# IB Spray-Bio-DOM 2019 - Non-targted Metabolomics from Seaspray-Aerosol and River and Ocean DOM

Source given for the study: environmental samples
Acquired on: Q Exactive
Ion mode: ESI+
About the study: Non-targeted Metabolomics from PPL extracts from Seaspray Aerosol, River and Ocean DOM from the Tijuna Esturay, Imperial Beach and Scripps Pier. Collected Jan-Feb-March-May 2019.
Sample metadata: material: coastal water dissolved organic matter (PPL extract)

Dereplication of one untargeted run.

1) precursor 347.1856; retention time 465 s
strong (>30%): 269.154 [C18H21O2+ (C2H6O3 lost)] 283.170 [C19H23O2+ (CH2O2 + H2O lost)] 301.180 [C19H25O3+ (CH2O2 lost)] 329.175 [C20H25O4+ (H2O lost)] 347.185 [C20H27O5+ precursor]
medium (5-30%): 107.086 [C8H11+] 133.101 [C10H13+] 157.101 [C12H13+] 287.165 [C18H23O3+ (C2H4O2 lost)] 311.165 [C20H23O3+ (2 H2O lost)]
-> Ion formula C20H27O5+; adduct and structure open.

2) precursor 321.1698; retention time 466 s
strong (>30%): 321.168 [C18H25O5+ precursor]
medium (5-30%): 159.117 [C12H15+] 173.096 [C12H13O+] 215.143 [C15H19O+] 243.139 [C16H19O2+ (C2H6O3 lost)] 257.154 [C17H21O2+ (CH2O2 + H2O lost)] 261.149 [C16H21O3+ (C2H4O2 lost)] 275.164 [C17H23O3+ (CH2O2 lost)] 285.149 [C18H21O3+ (2 H2O lost)] 303.160 [C18H23O4+ (H2O lost)]
-> Ion formula C18H25O5+; adduct and structure open.

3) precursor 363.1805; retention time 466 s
strong (>30%): 243.138 [C16H19O2+] 257.154 [C17H21O2+] 285.149 [C18H21O3+ (C2H6O3 lost)] 299.165 [C19H23O3+ (CH2O2 + H2O lost)] 303.160 [C18H23O4+ (C2H4O2 lost)] 317.175 [C19H25O4+ (CH2O2 lost)] 327.159 [C20H23O4+ (2 H2O lost)] 345.170 [C20H25O5+ (H2O lost)] 363.180 [C20H27O6+ precursor]
medium (5-30%): 145.101 [C11H13+]
-> Ion formula C20H27O6+; adduct and structure open.

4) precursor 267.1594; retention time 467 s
strong (>30%): 97.065 [C6H9O+] 193.122 [C12H17O2+ (C3H6O2 lost)] 207.138 [C13H19O2+ (C2H4O2 lost)] 217.123 [C14H17O2+ (CH6O2 lost)] 235.133 [C14H19O3+ (CH4O lost)] 267.159 [C15H23O4+ precursor]
medium (5-30%): 123.081 [C8H11O+] 151.076 [C9H11O2+] 165.091 [C10H13O2+] 189.128 [C13H17O+ (C2H6O3 lost)]
-> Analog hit: Methyl jasmonate | CCC=CCC1C(=O)CCC1CC(=O)OC | [M+H]+ | delta +42.0106 | +C2H2O. So [M+H]+ of C15H22O4. Treat the relationship as a lead only.

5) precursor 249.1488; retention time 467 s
strong (>30%): 95.049 [C6H7O+] 189.091 [C12H13O2+ (C3H8O lost)] 231.138 [C15H19O2+ (H2O lost)] 249.149 [C15H21O3+ precursor]
medium (5-30%): 119.086 [C9H11+] 161.096 [C11H13O+ (C4H8O2 lost)] 189.127 [C13H17O+ (C2H4O2 lost)] 193.086 [C11H13O3+ (C4H8 lost)] 203.143 [C14H19O+ (CH2O2 lost)] 231.102
-> C15H21O3+; most likely C15H20O3 as [M+H]+. No structure assigned.

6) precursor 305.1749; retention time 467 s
strong (>30%): 245.154 [C16H21O2+ (C2H4O2 lost)] 259.170 [C17H23O2+ (CH2O2 lost)] 287.165 [C18H23O3+ (H2O lost)] 305.175 [C18H25O4+ precursor]
medium (5-30%): 157.101 [C12H13+] 159.117 [C12H15+] 171.117 [C13H15+] 199.112 [C14H15O+] 227.107 [C15H15O2+ (C3H10O2 lost)] 245.118 [C15H17O3+ (C3H8O lost)]
-> Ion formula C18H25O4+; adduct and structure open.

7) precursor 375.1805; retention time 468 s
strong (>30%): 297.149 [C19H21O3+ (C2H6O3 lost)] 357.170 [C21H25O5+ (H2O lost)] 375.179 [C21H27O6+ precursor]
medium (5-30%): 109.065 [C7H9O+] 171.117 [C13H15+] 269.154 [C18H21O2+] 311.165 [C20H23O3+ (CH2O2 + H2O lost)] 315.159 [C19H23O4+ (C2H4O2 lost)] 329.175 [C20H25O4+ (CH2O2 lost)] 357.207
-> Ion formula C21H27O6+; adduct and structure open.

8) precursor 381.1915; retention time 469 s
strong (>30%): 107.086 [C8H11+] 109.065 [C7H9O+] 119.086 [C9H11+] 173.096 [C12H13O+] 229.123 [C15H17O2+] 243.138 [C16H19O2+] 257.154 [C17H21O2+] 303.160 [C18H23O4+ (C2H6O3 lost)] 331.154 [C19H23O5+ (CH6O2 lost)] 363.181 [C20H27O6+ (H2O lost)]
-> Ion formula C20H29O7+; adduct and structure open.

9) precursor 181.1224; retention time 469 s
strong (>30%): 181.122 [C11H17O2+ precursor]
medium (5-30%): 95.086 [C7H11+ (C4H6O2 lost)] 107.086 [C8H11+ (C3H6O2 lost)] 121.101 [C9H13+ (C2H4O2 lost)] 135.117 [C10H15+ (CH2O2 lost)] 145.101 [C11H13+ (2 H2O lost)] 163.112 [C11H15O+ (H2O lost)]
weak (<5%): 93.070 [C7H9+ (C4H8O2 lost)] 125.060 [C7H9O2+ (C4H8 lost)] 139.075 [C8H11O2+ (C3H6 lost)]
-> Putatively Dihydroactinidiolide (C11H16O2, [M+H]+): C1=C2C(C)(C)CCCC2(C)OC1=O. Class: Organoheterocyclic compounds / Benzofurans.

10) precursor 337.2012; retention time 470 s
strong (>30%): 151.075 [C9H11O2+] 235.133 [C14H19O3+] 337.201 [C19H29O5+ precursor]
medium (5-30%): 97.029 [C5H5O2+] 175.112 [C12H15O+] 189.127 [C13H17O+] 207.138 [C13H19O2+] 217.123 [C14H17O2+] 231.138 [C15H19O2+] 319.191 [C19H27O4+ (H2O lost)]
-> Ion formula C19H29O5+; adduct and structure open.

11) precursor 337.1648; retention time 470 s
strong (>30%): 97.029 [C5H5O2+] 151.076 [C9H11O2+] 235.133 [C14H19O3+]
medium (5-30%): 189.128 [C13H17O+] 207.138 [C13H19O2+] 217.123 [C14H17O2+] 259.133 [C16H19O3+ (C2H6O3 lost)] 305.175 319.154 [C18H23O5+ (H2O lost)] 337.163 [C18H25O6+ precursor]
-> Ion formula C18H25O6+; adduct and structure open.

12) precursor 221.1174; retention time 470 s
strong (>30%): 133.101 [C10H13+ (C3H4O3 lost)] 161.060 [C10H9O2+ (C3H8O lost)] 161.096 [C11H13O+ (C2H4O2 lost)] 175.112 [C12H15O+ (CH2O2 lost)] 177.128 [C12H17O+ (CO2 lost)] 179.107 [C11H15O2+ (C2H2O lost)] 203.107 [C13H15O2+ (H2O lost)] 221.117 [C13H17O3+ precursor]
medium (5-30%): 119.086 [C9H11+] 135.081 [C9H11O+ (C4H6O2 lost)]
-> C13H17O3+; most likely C13H16O3 as [M+H]+. No structure assigned.

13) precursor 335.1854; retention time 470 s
strong (>30%): 143.118 215.107 [C14H15O2+] 229.123 [C15H17O2+] 257.154 [C17H21O2+ (C2H6O3 lost)] 271.170 [C18H23O2+ (CH2O2 + H2O lost)] 289.180 [C18H25O3+ (CH2O2 lost)] 299.165 [C19H23O3+ (2 H2O lost)] 303.160 [C18H23O4+ (CH4O lost)] 317.175 [C19H25O4+ (H2O lost)] 335.185 [C19H27O5+ precursor]
-> Ion formula C19H27O5+; adduct and structure open.

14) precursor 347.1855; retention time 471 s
strong (>30%): 301.180 [C19H25O3+ (CH2O2 lost)] 329.175 [C20H25O4+ (H2O lost)] 347.185 [C20H27O5+ precursor]
medium (5-30%): 157.101 [C12H13+] 241.123 [C16H17O2+] 269.154 [C18H21O2+ (C2H6O3 lost)] 283.170 [C19H23O2+ (CH2O2 + H2O lost)] 287.165 [C18H23O3+ (C2H4O2 lost)] 311.165 [C20H23O3+ (2 H2O lost)] 315.160 [C19H23O4+ (CH4O lost)]
-> Ion formula C20H27O5+; adduct and structure open.

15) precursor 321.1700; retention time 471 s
strong (>30%): 243.138 [C16H19O2+ (C2H6O3 lost)] 257.154 [C17H21O2+ (CH2O2 + H2O lost)] 261.149 [C16H21O3+ (C2H4O2 lost)] 275.165 [C17H23O3+ (CH2O2 lost)] 303.160 [C18H23O4+ (H2O lost)] 321.169 [C18H25O5+ precursor]
medium (5-30%): 145.101 [C11H13+] 173.096 [C12H13O+] 215.143 [C15H19O+] 285.149 [C18H21O3+ (2 H2O lost)]
-> Ion formula C18H25O5+; adduct and structure open.

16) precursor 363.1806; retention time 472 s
strong (>30%): 83.049 [C5H7O+] 157.101 [C12H13+] 243.139 [C16H19O2+] 257.154 [C17H21O2+] 285.149 [C18H21O3+ (C2H6O3 lost)] 299.165 [C19H23O3+ (CH2O2 + H2O lost)] 303.160 [C18H23O4+ (C2H4O2 lost)] 317.175 [C19H25O4+ (CH2O2 lost)] 345.170 [C20H25O5+ (H2O lost)] 363.180 [C20H27O6+ precursor]
-> Ion formula C20H27O6+; adduct and structure open.

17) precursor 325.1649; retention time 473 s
strong (>30%): 109.065 [C7H9O+] 159.117 [C12H15+] 173.096 [C12H13O+] 187.112 [C13H15O+] 205.123 [C13H17O2+] 219.138 [C14H19O2+] 233.117 [C14H17O3+ (C3H8O3 lost)] 247.133 [C15H19O3+ (C2H6O3 lost)] 265.143 [C15H21O4+ (C2H4O2 lost)] 293.139 [C16H21O5+ (CH4O lost)]
-> C17H25O6+; most likely C17H24O6 as [M+H]+. No structure assigned.

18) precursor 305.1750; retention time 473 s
strong (>30%): 245.118 [C15H17O3+ (C3H8O lost)] 245.154 [C16H21O2+ (C2H4O2 lost)] 259.170 [C17H23O2+ (CH2O2 lost)] 287.164 [C18H23O3+ (H2O lost)] 305.175 [C18H25O4+ precursor]
medium (5-30%): 157.101 [C12H13+] 159.117 [C12H15+] 185.096 [C13H13O+] 227.143 [C16H19O+ (C2H6O3 lost)] 269.154 [C18H21O2+ (2 H2O lost)]
-> Ion formula C18H25O4+; adduct and structure open.

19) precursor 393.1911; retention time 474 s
strong (>30%): 236.092 255.138 [C17H19O2+] 269.154 [C18H21O2+] 297.149 [C19H21O3+ (C2H8O4 lost)] 315.160 [C19H23O4+ (C2H6O3 lost)] 329.175 [C20H25O4+ (CH2O2 + H2O lost)] 347.186 [C20H27O5+ (CH2O2 lost)] 361.166 [C20H25O6+ (CH4O lost)] 375.180 [C21H27O6+ (H2O lost)] 393.191 [C21H29O7+ precursor]
-> C21H29O7+; most likely C21H28O7 as [M+H]+. No structure assigned.

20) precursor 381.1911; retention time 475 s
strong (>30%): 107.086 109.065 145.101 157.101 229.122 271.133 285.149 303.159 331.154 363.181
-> No confident match or formula.

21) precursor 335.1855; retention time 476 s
strong (>30%): 119.086 [C9H11+] 243.138 [C16H19O2+ (C3H8O3 lost)] 257.118 [C16H17O3+ (C3H10O2 lost)] 257.154 [C17H21O2+ (C2H6O3 lost)] 271.170 [C18H23O2+ (CH2O2 + H2O lost)] 289.180 [C18H25O3+ (CH2O2 lost)] 299.164 [C19H23O3+ (2 H2O lost)] 317.175 [C19H25O4+ (H2O lost)] 317.236 335.185 [C19H27O5+ precursor]
-> Ion formula C19H27O5+; adduct and structure open.
Candidates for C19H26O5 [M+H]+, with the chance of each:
gibberellin A10, CC1(O)CC23CC1CCC2C12CCCC(C)(C(=O)O1)C2C3C(=O)O 8%
CC(C)C1OC(=O)CC2=C1C(O)C1OC(=O)C3(C)CCCC2(C)C13 3%
CC(C)C1OC(=O)C=C2C1CC1OC(=O)C3(C)C(O)CCC2(C)C13 3%
not listed 86%

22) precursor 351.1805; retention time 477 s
strong (>30%): 107.086 [C8H11+] 119.086 [C9H11+] 157.101 [C12H13+] 171.117 [C13H15+] 227.143 [C16H19O+] 245.154 [C16H21O2+] 273.149 [C17H21O3+ (C2H6O3 lost)] 287.165 [C18H23O3+ (CH2O2 + H2O lost)] 333.170 [C19H25O5+ (H2O lost)] 351.181 [C19H27O6+ precursor]
-> C19H27O6+; most likely C19H26O6 as [M+H]+. No structure assigned.

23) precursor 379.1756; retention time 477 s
strong (>30%): 107.086 [C8H11+] 199.112 [C14H15O+] 241.123 [C16H17O2+] 255.139 [C17H19O2+] 259.133 [C16H19O3+] 301.144 [C18H21O4+ (C2H6O3 lost)] 319.154 [C18H23O5+ (C2H4O2 lost)] 361.164 [C20H25O6+ (H2O lost)] 361.203 379.174 [C20H27O7+ precursor]
-> C20H27O7+; most likely C20H26O7 as [M+H]+. No structure assigned.

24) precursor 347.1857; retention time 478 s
strong (>30%): 269.154 [C18H21O2+ (C2H6O3 lost)] 283.170 [C19H23O2+ (CH2O2 + H2O lost)] 287.165 [C18H23O3+ (C2H4O2 lost)] 301.180 [C19H25O3+ (CH2O2 lost)] 329.175 [C20H25O4+ (H2O lost)] 347.185 [C20H27O5+ precursor]
medium (5-30%): 119.086 [C9H11+] 157.102 [C12H13+] 171.117 [C13H15+] 241.123 [C16H17O2+]
-> Ion formula C20H27O5+; adduct and structure open.

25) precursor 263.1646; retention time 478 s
strong (>30%): 263.165 [C16H23O3+ precursor]
medium (5-30%): 119.086 [C9H11+] 133.101 [C10H13+] 157.101 [C12H13+] 161.096 [C11H13O+] 189.091 [C12H13O2+ (C4H10O lost)] 203.107 [C13H15O2+ (C3H8O lost)] 203.143 [C14H19O+ (C2H4O2 lost)] 245.118 245.154 [C16H21O2+ (H2O lost)]
-> Ion formula C16H23O3+; adduct and structure open.

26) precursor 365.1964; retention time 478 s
strong (>30%): 107.086 [C8H11+] 199.112 [C14H15O+] 217.123 [C14H17O2+] 269.154 [C18H21O2+ (C2H8O4 lost)] 287.128 [C17H19O4+ (C3H10O2 lost)] 287.165 [C18H23O3+ (C2H6O3 lost)] 301.180 [C19H25O3+ (CH2O2 + H2O lost)] 329.175 [C20H25O4+ (2 H2O lost)] 347.186 [C20H27O5+ (H2O lost)] 365.196 [C20H29O6+ precursor]
-> C20H29O6+; most likely C20H28O6 as [M+H]+. No structure assigned.

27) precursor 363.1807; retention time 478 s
strong (>30%): 257.154 [C17H21O2+] 271.170 [C18H23O2+ (C2H4O4 lost)] 285.149 [C18H21O3+ (C2H6O3 lost)] 299.164 [C19H23O3+ (CH2O2 + H2O lost)] 303.160 [C18H23O4+ (C2H4O2 lost)] 317.175 [C19H25O4+ (CH2O2 lost)] 345.170 [C20H25O5+ (H2O lost)] 363.180 [C20H27O6+ precursor]
medium (5-30%): 197.133 [C15H17+] 327.160 [C20H23O4+ (2 H2O lost)]
-> Ion formula C20H27O6+; adduct and structure open.

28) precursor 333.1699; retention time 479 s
strong (>30%): 107.086 [C8H11+] 269.154 [C18H21O2+ (CH2O2 + H2O lost)] 273.149 [C17H21O3+ (C2H4O2 lost)] 283.170 287.165 [C18H23O3+ (CH2O2 lost)] 301.180 315.160 [C19H23O4+ (H2O lost)] 315.196 333.169 [C19H25O5+ precursor]
medium (5-30%): 255.138 [C17H19O2+ (C2H6O3 lost)]
-> Ion formula C19H25O5+; adduct and structure open.

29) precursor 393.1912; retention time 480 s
strong (>30%): 93.070 [C7H9+] 107.085 [C8H11+] 119.086 [C9H11+] 171.117 [C13H15+] 255.139 [C17H19O2+] 315.159 [C19H23O4+ (C2H6O3 lost)] 329.175 [C20H25O4+ (CH2O2 + H2O lost)] 375.181 [C21H27O6+ (H2O lost)] 375.309 393.190 [C21H29O7+ precursor]
-> C21H29O7+; most likely C21H28O7 as [M+H]+. No structure assigned.

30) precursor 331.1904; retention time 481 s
strong (>30%): 203.107 [C13H15O2+] 313.180 [C20H25O3+ (H2O lost)] 331.191 [C20H27O4+ precursor]
medium (5-30%): 183.117 [C14H15+] 225.128 [C16H17O+] 267.175 [C19H23O+ (CH2O2 + H2O lost)] 271.134 [C17H19O3+ (C3H8O lost)] 285.149 [C18H21O3+ (C2H6O lost)] 285.185 [C19H25O2+ (CH2O2 lost)] 313.144
-> Ion formula C20H27O4+; adduct and structure open.
